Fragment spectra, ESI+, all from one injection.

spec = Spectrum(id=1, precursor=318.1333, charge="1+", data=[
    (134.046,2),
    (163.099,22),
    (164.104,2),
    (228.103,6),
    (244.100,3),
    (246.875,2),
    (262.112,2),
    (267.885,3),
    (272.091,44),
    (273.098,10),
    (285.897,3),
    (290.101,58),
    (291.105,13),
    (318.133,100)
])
C17H20NO5+; most likely C17H19NO5 as [M+H]+. No structure assigned. (p = 0.87). It comes off at 38 s.
Annotated peaks: 163.099: C10H13NO+•; 228.103: C14H14NO2+ (loss of C3H6O3); 272.091: C15H14NO4+ (loss of C2H6O); 273.098: C15H15NO4+•; 290.101: C15H16NO5+ (loss of C2H4); 318.133: C17H20NO5+ (precursor)

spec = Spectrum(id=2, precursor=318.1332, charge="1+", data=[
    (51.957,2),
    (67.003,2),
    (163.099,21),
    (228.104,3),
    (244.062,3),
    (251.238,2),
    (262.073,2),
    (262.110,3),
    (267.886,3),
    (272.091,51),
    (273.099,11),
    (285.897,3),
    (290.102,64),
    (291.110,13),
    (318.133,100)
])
C17H20NO5+; most likely C17H19NO5 as [M+H]+. No structure assigned. (p = 0.87). It comes off at 65 s.
Annotated peaks: 163.099: C10H13NO+•; 244.062: C13H10NO4+ (loss of C4H10O); 272.091: C15H14NO4+ (loss of C2H6O); 273.099: C15H15NO4+•; 290.102: C15H16NO5+ (loss of C2H4); 291.110: C15H17NO5+•; 318.133: C17H20NO5+ (precursor)

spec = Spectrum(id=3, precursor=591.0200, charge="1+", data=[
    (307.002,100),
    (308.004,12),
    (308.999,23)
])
Composition C20H18Cl2N8NaO4S2+; not identified further. (p = 0.97). It comes off at 135 s.

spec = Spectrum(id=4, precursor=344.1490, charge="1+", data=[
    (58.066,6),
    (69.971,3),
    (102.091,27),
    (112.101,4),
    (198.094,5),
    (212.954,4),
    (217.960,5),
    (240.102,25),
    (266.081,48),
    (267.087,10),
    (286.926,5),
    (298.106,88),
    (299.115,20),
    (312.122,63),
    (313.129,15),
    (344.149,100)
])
Composition C19H22NO5+; not identified further. (p = 1.00). It comes off at 145 s.
Annotated peaks: 58.066: C3H8N+; 102.091: C5H12NO+; 240.102: C15H14NO2+; 266.081: C16H12NO3+ (loss of C3H10O2); 298.106: C17H16NO4+ (loss of C2H6O); 299.115: C17H17NO4+•; 312.122: C18H18NO4+ (loss of CH4O); 313.129: C18H19NO4+•; 344.149: C19H22NO5+ (precursor)

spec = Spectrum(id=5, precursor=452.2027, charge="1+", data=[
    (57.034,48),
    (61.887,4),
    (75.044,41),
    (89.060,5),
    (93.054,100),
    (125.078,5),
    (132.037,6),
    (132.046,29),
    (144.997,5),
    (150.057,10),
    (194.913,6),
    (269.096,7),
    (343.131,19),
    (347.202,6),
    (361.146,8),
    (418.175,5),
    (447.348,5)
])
C21H30N3O8+; most likely C21H26N2O8 as [M+NH4]+. No structure assigned. Likely class: Benzene and substituted derivatives. (p = 0.92). It comes off at 172 s.
Candidates for C21H26N2O8 [M+NH4]+, with the chance of each: O=C(Nc1ccc(Cc2ccc(NC(=O)OCC(O)CO)cc2)cc1)OCC(O)CO (in silico): 0.21; O=C(Nc1ccc(Cc2ccc(NC(=O)OC(CO)CO)cc2)cc1)OC(CO)CO: 0.06; other: 0.73
Annotated peaks: 57.034: C3H5O+; 75.044: C3H7O2+; 89.060: C4H9O2+; 93.054: C3H9O3+; 343.131: C18H19N2O5+

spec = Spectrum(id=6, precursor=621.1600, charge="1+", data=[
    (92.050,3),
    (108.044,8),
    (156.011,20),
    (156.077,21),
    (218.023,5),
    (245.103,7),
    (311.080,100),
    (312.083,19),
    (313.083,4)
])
Composition C24H29N8O8S2+; not identified further. (p = 0.99). It comes off at 179 s.
Candidates for C12H14N4O4S [2M+H]+, with the chance of each: Sulfadimethoxine, COc1cc(NS(=O)(=O)c2ccc(N)cc2)nc(OC)n1: 0.30; sulphamoprine, COc1cc(OC)nc(NS(=O)(=O)c2ccc(N)cc2)n1: 0.24; Sulfadoxine, COc1ncnc(NS(=O)(=O)c2ccc(N)cc2)c1OC: 0.04; other: 0.42
Annotated peaks: 108.044: C6H6NO+; 156.011: C6H6NO2S+; 156.077: C6H10N3O2+

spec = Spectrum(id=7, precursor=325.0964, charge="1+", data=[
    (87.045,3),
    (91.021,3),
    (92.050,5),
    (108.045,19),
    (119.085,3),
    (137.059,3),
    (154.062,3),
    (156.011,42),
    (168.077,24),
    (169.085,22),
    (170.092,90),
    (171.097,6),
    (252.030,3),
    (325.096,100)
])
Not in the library, but it fragments like Sulfisomidine (Cc1cc(NS(=O)(=O)c2ccc(N)cc2)nc(C)n1) offset by +46.0055 = +CH2O2. So [M+H]+ of C13H16N4O4S. The link is tentative. It comes off at 233 s.
Annotated peaks: 92.050: C6H6N+; 108.045: C6H6NO+; 156.011: C6H6NO2S+; 168.077: C7H10N3O2+; 169.085: C7H11N3O2+•; 170.092: C7H12N3O2+; 325.096: C13H17N4O4S+ (precursor)

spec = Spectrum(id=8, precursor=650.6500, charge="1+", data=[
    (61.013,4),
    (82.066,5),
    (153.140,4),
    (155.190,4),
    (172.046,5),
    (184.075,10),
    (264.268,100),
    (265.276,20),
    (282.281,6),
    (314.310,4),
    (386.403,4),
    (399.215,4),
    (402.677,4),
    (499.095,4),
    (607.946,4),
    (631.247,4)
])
C42H84NO3+; most likely C42H83NO3 as [M+H]+. No structure assigned. Likely class: Sphingolipids. (p = 0.95). It comes off at 247 s.
Annotated peaks: 82.066: C5H8N+; 264.268: C18H34N+

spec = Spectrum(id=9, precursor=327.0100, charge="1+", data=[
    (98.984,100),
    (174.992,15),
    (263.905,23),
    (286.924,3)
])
Composition C9H19Cl3O4P+; not identified further. (p = 0.98). It comes off at 272 s.
Candidates for C9H18Cl3O4P [M+H]+, with the chance of each: Tris(1-chloro-2-propyl)phosphate, CC(CCl)OP(=O)(OC(C)CCl)OC(C)CCl: 0.28; bis(1-chloropropan-2-yl) 2-chloropropyl phosphate, CC(Cl)COP(=O)(OC(C)CCl)OC(C)CCl: 0.05; Tris(2-chloropropyl) phosphate, CC(Cl)COP(=O)(OCC(C)Cl)OCC(C)Cl: 0.04; other: 0.63

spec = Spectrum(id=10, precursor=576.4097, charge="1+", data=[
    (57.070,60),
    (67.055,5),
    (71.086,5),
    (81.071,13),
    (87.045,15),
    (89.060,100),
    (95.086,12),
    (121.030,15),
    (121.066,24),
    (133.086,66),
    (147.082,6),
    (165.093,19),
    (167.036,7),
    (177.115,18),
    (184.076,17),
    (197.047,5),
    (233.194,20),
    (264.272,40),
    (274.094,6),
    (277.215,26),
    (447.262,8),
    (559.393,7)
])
C30H58NO9+; most likely C30H54O9 as [M+NH4]+. No structure assigned. (p = 0.94). It comes off at 314 s.
Candidates for C30H54O9 [M+NH4]+, with the chance of each: Anapoe-X-114, CC(C)(C)CC(C)(C)c1ccc(OCCOCCOCCOCCOCCOCCOCCOCCO)cc1: 0.53; CCCCCCCCc1ccc(OCCOCCOCCOCCOCCOCCOCCOCCO)cc1: 0.11; other: 0.36
Annotated peaks: 57.070: C4H9+; 67.055: C5H7+; 71.086: C5H11+; 81.071: C6H9+; 87.045: C4H7O2+; 89.060: C4H9O2+; 95.086: C7H11+; 133.086: C6H13O3+; 177.115: C11H15NO+•; 184.076: C12H10NO+; 277.215: C18H29O2+

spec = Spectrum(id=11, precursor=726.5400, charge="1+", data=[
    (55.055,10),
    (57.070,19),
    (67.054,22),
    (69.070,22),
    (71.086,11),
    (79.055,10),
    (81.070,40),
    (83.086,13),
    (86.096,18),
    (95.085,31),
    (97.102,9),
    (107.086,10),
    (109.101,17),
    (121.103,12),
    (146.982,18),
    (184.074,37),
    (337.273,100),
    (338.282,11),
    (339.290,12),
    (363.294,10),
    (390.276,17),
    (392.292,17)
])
Composition C41H77NO7P+; not identified further. (p = 1.00). It comes off at 323 s.
Annotated peaks: 55.055: C4H7+; 57.070: C4H9+; 67.054: C5H7+; 69.070: C5H9+; 71.086: C5H11+; 79.055: C6H7+; 81.070: C6H9+; 83.086: C6H11+; 86.096: C5H12N+; 95.085: C7H11+; 97.102: C7H13+; 107.086: C8H11+; 109.101: C8H13+; 184.074: C5H15NO4P+; 337.273: C21H37O3+; 338.282: C17H41NO3P+; 339.290: C21H39O3+; 390.276: C20H41NO4P+; 392.292: C20H43NO4P+

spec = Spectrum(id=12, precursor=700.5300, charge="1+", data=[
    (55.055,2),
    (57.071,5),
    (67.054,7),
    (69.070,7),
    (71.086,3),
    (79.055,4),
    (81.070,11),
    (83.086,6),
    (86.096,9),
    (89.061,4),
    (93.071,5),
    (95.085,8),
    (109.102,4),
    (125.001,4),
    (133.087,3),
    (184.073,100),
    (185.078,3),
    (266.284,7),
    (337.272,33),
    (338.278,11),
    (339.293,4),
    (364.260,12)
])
Composition C39H75NO7P+; not identified further. Likely class: Glycerophospholipids. (p = 1.00). It comes off at 328 s.
Annotated peaks: 57.071: C4H9+; 67.054: C5H7+; 69.070: C5H9+; 79.055: C6H7+; 81.070: C6H9+; 83.086: C6H11+; 86.096: C5H12N+; 93.071: C7H9+; 95.085: C7H11+; 184.073: C5H15NO4P+; 266.284: C18H36N+; 337.272: C21H37O3+; 364.260: C18H39NO4P+

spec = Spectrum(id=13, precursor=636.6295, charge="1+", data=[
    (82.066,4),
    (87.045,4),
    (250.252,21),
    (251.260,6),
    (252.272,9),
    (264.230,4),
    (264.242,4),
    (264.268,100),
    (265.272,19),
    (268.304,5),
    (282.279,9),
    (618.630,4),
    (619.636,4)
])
[M+H]+ of Cer 18:1;O2/23:0, C41H81NO3 (rule-based lipid annotation). Double-bond positions are not determined. It comes off at 353 s.
Annotated peaks: 82.066: C5H8N+; 250.252: C17H32N+; 264.268: C18H34N+; 282.279: C18H36NO+

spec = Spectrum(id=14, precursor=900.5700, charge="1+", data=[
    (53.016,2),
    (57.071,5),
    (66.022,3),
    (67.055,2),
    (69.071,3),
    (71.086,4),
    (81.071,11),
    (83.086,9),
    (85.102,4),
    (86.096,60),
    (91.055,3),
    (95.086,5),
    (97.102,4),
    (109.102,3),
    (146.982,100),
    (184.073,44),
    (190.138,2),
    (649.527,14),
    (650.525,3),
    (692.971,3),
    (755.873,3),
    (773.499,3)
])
Composition C49H84NNaO10P+; not identified further. Another ion of the same compound would help confirm this. (p = 0.92). It comes off at 355 s.
Annotated peaks: 57.071: C4H9+; 81.071: C6H9+; 83.086: C6H11+; 85.102: C6H13+; 86.096: C5H12N+; 95.086: C7H11+; 146.982: C2H5NaO4P+

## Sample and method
Instrument: Q Exactive
Preparation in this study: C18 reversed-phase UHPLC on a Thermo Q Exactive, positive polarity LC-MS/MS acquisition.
Run type: standard
Method: C18 RP-UHPLC, positive mode, Q Exactive
Data set: ONR HumanStudy
Keywords: Sleep
